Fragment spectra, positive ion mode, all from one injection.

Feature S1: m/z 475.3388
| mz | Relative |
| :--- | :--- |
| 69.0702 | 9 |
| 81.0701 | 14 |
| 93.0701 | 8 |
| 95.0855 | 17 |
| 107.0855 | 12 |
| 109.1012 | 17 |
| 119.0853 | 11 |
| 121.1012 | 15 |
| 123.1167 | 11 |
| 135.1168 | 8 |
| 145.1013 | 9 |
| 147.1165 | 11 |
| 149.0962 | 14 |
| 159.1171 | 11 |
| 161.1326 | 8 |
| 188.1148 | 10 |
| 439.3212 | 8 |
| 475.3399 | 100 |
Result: C27H48NaO5+; most likely C27H48O5 as [M+Na]+. No structure assigned. Another ion of the same compound would help confirm this. Confidence 0.92. Retention 4.4 min.
Peaks:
69.0702: C5H9+
81.0701: C6H9+
93.0701: C7H9+
95.0855: C7H11+
107.0855: C8H11+
109.1012: C8H13+
119.0853: C9H11+
121.1012: C9H13+
123.1167: C9H15+
135.1168: C10H15+
145.1013: C11H13+
147.1165: C11H15+
149.0962: C10H13O+
159.1171: C12H15+
161.1326: C12H17+
475.3399: precursor

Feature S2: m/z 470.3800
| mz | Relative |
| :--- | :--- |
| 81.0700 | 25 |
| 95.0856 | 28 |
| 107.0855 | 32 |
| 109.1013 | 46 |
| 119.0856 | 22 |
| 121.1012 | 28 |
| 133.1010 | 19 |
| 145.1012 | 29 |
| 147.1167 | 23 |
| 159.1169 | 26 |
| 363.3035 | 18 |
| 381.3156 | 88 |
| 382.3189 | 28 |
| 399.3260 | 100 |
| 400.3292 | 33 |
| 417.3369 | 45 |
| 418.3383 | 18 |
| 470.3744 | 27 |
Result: C27H52NO5+; most likely C27H48O5 as [M+NH4]+. No structure assigned. Confidence 0.99. Retention 4.4 min.
Peaks:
81.0700: C6H9+
95.0856: C7H11+
107.0855: C8H11+
109.1013: C8H13+
119.0856: C9H11+
121.1012: C9H13+
133.1010: C10H13+
145.1012: C11H13+
147.1167: C11H15+
159.1169: C12H15+
381.3156: C27H41O+ (loss of H11NO4)
399.3260: C27H43O2+ (loss of H9NO3)
417.3369: C27H45O3+ (loss of 2 H2O + NH3)
Structure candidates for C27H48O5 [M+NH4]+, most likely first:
5beta-Bufol, CC(CCCC(C)(O)CO)C1CCC2C3C(O)CC4CC(O)CCC4(C)C3CC(O)C12C (0.14)
5b-Cholestane-3a,7a,12a,24,25-pentol, CC(CCC(O)C(C)(C)O)C1CCC2C3C(O)CC4CC(O)CCC4(C)C3CC(O)C12C (0.08)
5b-Cholestane-3a,7a,12a,23R,25-pentol, CC(CC(O)CC(C)(C)O)C1CCC2C3C(O)CC4CC(O)CCC4(C)C3CC(O)C12C (0.05)
5beta-cholestane-3alpha,7alpha,12alpha,24,26-pentol, CC(CO)C(O)CCC(C)C1CCC2C3C(O)CC4CC(O)CCC4(C)C3CC(O)C12C (0.04)
other (0.69)

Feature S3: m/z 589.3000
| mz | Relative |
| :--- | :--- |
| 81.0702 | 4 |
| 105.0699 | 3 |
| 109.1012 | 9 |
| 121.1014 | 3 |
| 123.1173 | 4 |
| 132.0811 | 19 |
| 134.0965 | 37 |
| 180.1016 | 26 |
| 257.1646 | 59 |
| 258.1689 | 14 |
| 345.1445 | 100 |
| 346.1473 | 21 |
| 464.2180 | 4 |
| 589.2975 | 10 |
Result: C33H41N4O6+; most likely C33H40N4O6 as [M+H]+. No structure assigned. Likely class: Tetrapyrroles and derivatives. Confidence 0.93. Retention 4.4 min.
Peaks:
109.1012: C8H13+
132.0811: C9H10N+
134.0965: C9H12N+
180.1016: C10H14NO2+
257.1646: C16H21N2O+
345.1445: C18H21N2O5+
464.2180: C26H30N3O5+ (loss of C7H11NO)
589.2975: precursor
Structure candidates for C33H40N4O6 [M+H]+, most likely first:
C=CC1=C(C)C(=O)NC1Cc1[nH]c(Cc2[nH]c3c(c2C)C(=O)CC3=C2NC(C(=O)O)C(C)C2CCC(=O)O)c(CC)c1C (0.33)
C=CC1=C(C)C(=O)NC1Cc1[nH]c(Cc2[nH]c3c(c2C)C(=O)CC3=C2NC(CC(=O)O)C(C)C2CC(=O)O)c(CC)c1C (0.08)
CC=C1C(Cc2[nH]c(Cc3[nH]c(CC4=NC(=O)C(CC)=C4C)c(C)c3CCC(=O)O)c(CCC(=O)O)c2C)=NC(=O)C1C (0.06)
other (0.53)

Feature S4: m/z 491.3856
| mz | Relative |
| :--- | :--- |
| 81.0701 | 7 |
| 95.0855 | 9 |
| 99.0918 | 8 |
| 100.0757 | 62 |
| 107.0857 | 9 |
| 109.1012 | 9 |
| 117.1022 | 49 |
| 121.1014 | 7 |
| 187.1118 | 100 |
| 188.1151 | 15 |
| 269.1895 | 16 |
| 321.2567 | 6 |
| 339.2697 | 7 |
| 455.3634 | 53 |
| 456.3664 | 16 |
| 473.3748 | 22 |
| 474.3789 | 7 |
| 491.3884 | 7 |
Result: Composition C29H51N2O4+; not identified further. Likely class: Steroids and steroid derivatives. Confidence 0.96. Retention 4.4 min.
Peaks:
81.0701: C6H9+
95.0855: C7H11+
99.0918: C5H11N2+
100.0757: C5H10NO+
107.0857: C8H11+
109.1012: C8H13+
117.1022: C5H13N2O+
121.1014: C9H13+
187.1118: C13H15O+
269.1895: C19H25O+
455.3634: C29H47N2O2+ (loss of 2 H2O)
473.3748: C29H49N2O3+ (loss of H2O)
491.3884: precursor

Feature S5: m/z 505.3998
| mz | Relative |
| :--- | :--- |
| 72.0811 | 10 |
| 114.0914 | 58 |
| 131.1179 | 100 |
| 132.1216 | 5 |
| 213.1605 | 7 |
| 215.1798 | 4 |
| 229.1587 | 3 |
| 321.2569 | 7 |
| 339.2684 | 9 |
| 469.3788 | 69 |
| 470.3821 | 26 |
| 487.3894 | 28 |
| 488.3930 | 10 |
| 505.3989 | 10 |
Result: Composition C30H53N2O4+; not identified further. Likely class: Steroids and steroid derivatives. Confidence 1.00. Retention 4.5 min.
Peaks:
72.0811: C4H10N+
114.0914: C6H12NO+
131.1179: C6H15N2O+
213.1605: C11H21N2O2+
469.3788: C30H49N2O2+ (loss of 2 H2O)
487.3894: C30H51N2O3+ (loss of H2O)
505.3989: precursor

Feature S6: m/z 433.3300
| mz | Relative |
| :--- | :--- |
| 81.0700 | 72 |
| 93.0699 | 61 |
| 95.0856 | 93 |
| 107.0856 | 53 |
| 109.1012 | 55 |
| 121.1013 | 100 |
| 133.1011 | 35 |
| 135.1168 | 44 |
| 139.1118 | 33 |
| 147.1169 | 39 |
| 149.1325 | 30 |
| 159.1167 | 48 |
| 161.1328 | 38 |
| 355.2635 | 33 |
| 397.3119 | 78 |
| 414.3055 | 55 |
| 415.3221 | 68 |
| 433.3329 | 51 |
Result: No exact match. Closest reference: Deoxycholic acid, CC(CCC(=O)O)C1CCC2C3CCC4CC(O)CCC4(C)C3CC(O)C12C ([M+H-H2O]+ 375.2894), shifted by +58.0419 (+C3H6O). Ion formula C27H45O4+. Treat the relationship as a lead only. Retention 4.5 min.
Peaks:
81.0700: C6H9+
93.0699: C7H9+
95.0856: C7H11+
107.0856: C8H11+
109.1012: C8H13+
121.1013: C9H13+
133.1011: C10H13+
135.1168: C10H15+
139.1118: C9H15O+
147.1169: C11H15+
149.1325: C11H17+
159.1167: C12H15+
161.1328: C12H17+
397.3119: C27H41O2+ (loss of 2 H2O)
415.3221: C27H43O3+ (loss of H2O)
433.3329: precursor

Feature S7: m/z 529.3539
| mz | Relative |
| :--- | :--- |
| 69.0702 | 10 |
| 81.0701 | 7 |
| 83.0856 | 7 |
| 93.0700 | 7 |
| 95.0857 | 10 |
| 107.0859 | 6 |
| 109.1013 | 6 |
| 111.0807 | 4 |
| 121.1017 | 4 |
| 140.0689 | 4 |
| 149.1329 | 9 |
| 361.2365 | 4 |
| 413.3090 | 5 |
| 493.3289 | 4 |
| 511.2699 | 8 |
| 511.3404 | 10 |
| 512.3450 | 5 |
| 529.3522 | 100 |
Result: Best ion formula, uncertain: C32H49O6+. Confidence 0.53. Retention 4.6 min.
Peaks:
69.0702: C5H9+
81.0701: C6H9+
83.0856: C6H11+
93.0700: C7H9+
95.0857: C7H11+
107.0859: C8H11+
109.1013: C8H13+
111.0807: C7H11O+
121.1017: C9H13+
149.1329: C11H17+
361.2365: C22H33O4+ (loss of C10H16O2)
493.3289: C32H45O4+ (loss of 2 H2O)
511.3404: C32H47O5+ (loss of H2O)
529.3522: precursor

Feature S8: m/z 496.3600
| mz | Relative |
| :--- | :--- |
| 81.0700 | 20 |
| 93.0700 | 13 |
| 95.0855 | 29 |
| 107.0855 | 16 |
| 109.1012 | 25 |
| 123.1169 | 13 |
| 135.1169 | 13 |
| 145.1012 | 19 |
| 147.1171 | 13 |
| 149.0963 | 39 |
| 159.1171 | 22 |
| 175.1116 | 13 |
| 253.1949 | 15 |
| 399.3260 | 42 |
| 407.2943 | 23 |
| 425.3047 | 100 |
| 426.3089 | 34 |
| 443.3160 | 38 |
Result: C28H50NO6+; most likely C28H46O6 as [M+NH4]+. No structure assigned. Likely class: Steroids and steroid derivatives. Confidence 0.95. Retention 4.6 min.
Peaks:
81.0700: C6H9+
93.0700: C7H9+
95.0855: C7H11+
107.0855: C8H11+
109.1012: C8H13+
123.1169: C9H15+
135.1169: C10H15+
145.1012: C11H13+
147.1171: C11H15+
149.0963: C10H13O+
159.1171: C12H15+
175.1116: C12H15O+
253.1949: C19H25+
399.3260: C27H43O2+ (loss of CH7NO4)
407.2943: C28H39O2+ (loss of H11NO4)
425.3047: C28H41O3+ (loss of H9NO3)
443.3160: C28H43O4+ (loss of 2 H2O + NH3)
Structure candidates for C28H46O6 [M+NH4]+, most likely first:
CC(CC=CC(CO)CC(=O)O)C1CCC2C3C(O)CC4CC(O)CCC4(C)C3CC(O)C12C (0.14)
CCC1C(O)C2C(CC(O)C3(C)C(C(C)CC4(C(=O)O)CC4O)CCC23)C2(C)CCC(O)CC12 (0.06)
other (0.80)

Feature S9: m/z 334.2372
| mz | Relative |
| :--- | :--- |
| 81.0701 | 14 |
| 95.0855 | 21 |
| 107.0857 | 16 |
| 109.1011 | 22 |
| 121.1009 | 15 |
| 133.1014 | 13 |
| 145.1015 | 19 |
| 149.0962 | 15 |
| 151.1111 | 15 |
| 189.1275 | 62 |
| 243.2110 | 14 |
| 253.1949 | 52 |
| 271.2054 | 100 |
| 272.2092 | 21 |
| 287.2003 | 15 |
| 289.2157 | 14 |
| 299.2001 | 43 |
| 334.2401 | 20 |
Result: C20H32NO3+; most likely C20H28O3 as [M+NH4]+. No structure assigned. Confidence 0.95. Retention 4.6 min.
Peaks:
81.0701: C6H9+
95.0855: C7H11+
107.0857: C8H11+
109.1011: C8H13+
121.1009: C9H13+
133.1014: C10H13+
145.1015: C11H13+ (loss of C9H19NO3)
149.0962: C10H13O+ (loss of C10H19NO2)
151.1111: C10H15O+ (loss of C10H17NO2)
189.1275: C13H17O+ (loss of C7H15NO2)
243.2110: C18H27+ (loss of C2H5NO3)
253.1949: C19H25+ (loss of CH7NO3)
271.2054: C19H27O+ (loss of CH5NO2)
287.2003: C19H27O2+ (loss of CH5NO)
289.2157: C19H29O2+ (loss of CH3NO)
299.2001: C20H27O2+ (loss of H2O + NH3)
334.2401: precursor
Structure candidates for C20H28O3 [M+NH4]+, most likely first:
CC(C)(O)c1ccc2c(c1)CCC1C(C)(C(=O)O)CCCC21C (0.18)
Majusanic acid E, CC(CO)c1ccc2c(c1)CCC1C(C)(C(=O)O)CCCC21C (0.06)
other (0.76)

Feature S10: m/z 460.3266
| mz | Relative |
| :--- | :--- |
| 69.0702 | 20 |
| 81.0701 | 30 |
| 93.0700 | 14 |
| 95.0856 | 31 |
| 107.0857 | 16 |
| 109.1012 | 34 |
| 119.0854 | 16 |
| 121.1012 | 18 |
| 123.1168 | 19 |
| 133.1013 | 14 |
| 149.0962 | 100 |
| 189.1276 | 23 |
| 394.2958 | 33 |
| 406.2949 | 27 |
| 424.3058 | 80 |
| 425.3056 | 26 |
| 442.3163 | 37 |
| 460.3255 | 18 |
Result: Ion C24H46NO7+; neutral C24H45NO7, RDBE 3; structure open. Retention 4.6 min.
Peaks:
69.0702: C5H9+
81.0701: C6H9+
93.0700: C7H9+
95.0856: C7H11+
107.0857: C8H11+
109.1012: C8H13+
119.0854: C9H11+
121.1012: C9H13+
123.1168: C9H15+
133.1013: C10H13+
149.0962: C10H13O+
189.1276: C13H17O+
394.2958: C23H40NO4+ (loss of CH6O3)
406.2949: C24H40NO4+ (loss of 3 H2O)
424.3058: C24H42NO5+ (loss of 2 H2O)
442.3163: C24H44NO6+ (loss of H2O)
460.3255: precursor

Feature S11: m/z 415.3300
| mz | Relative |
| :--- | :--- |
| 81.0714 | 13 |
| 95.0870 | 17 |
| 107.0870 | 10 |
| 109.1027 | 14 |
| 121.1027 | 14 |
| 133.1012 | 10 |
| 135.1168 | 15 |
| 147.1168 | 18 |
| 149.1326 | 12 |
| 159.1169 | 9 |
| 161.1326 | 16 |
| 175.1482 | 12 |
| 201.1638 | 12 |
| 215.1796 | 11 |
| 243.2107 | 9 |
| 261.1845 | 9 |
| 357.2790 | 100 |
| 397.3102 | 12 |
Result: Formula C26H42N2O2 ([M+H]+), rings plus double bonds: 7. No structure assigned. Retention 4.6 min.
Peaks:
133.1012: C10H13+
135.1168: C10H15+
147.1168: C11H15+
149.1326: C11H17+
159.1169: C12H15+
161.1326: C12H17+
175.1482: C13H19+
201.1638: C15H21+
215.1796: C16H23+
243.2107: C18H27+ (loss of C8H16N2O2)
261.1845: C17H25O2+ (loss of C9H18N2)
357.2790: C24H37O2+ (loss of C2H6N2)

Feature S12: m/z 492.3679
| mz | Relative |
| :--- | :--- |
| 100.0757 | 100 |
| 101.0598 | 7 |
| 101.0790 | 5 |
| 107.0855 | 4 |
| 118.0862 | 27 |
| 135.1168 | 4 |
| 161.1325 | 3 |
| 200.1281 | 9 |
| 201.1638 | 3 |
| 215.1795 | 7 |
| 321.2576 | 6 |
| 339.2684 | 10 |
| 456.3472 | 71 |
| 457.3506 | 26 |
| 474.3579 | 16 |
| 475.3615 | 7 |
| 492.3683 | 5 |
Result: Composition C29H50NO5+; not identified further. Likely class: Steroids and steroid derivatives. Confidence 1.00. Retention 4.7 min.
Peaks:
100.0757: C5H10NO+
101.0598: C5H9O2+
118.0862: C5H12NO2+
200.1281: C10H18NO3+
215.1795: C16H23+
456.3472: C29H46NO3+ (loss of 2 H2O)
474.3579: C29H48NO4+ (loss of H2O)
492.3683: precursor

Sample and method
Sample origin: Rattus norvegicus
Acquired on: Q Exactive
Preparation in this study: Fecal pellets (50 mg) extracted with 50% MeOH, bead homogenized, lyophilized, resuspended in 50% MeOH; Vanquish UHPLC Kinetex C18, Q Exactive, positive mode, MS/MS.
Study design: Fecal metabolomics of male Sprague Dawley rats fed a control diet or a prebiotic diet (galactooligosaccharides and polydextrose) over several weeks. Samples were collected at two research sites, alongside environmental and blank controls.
Run details: material: feces
Dataset: ONR RatStudy
Tags: Sleep Deprivation
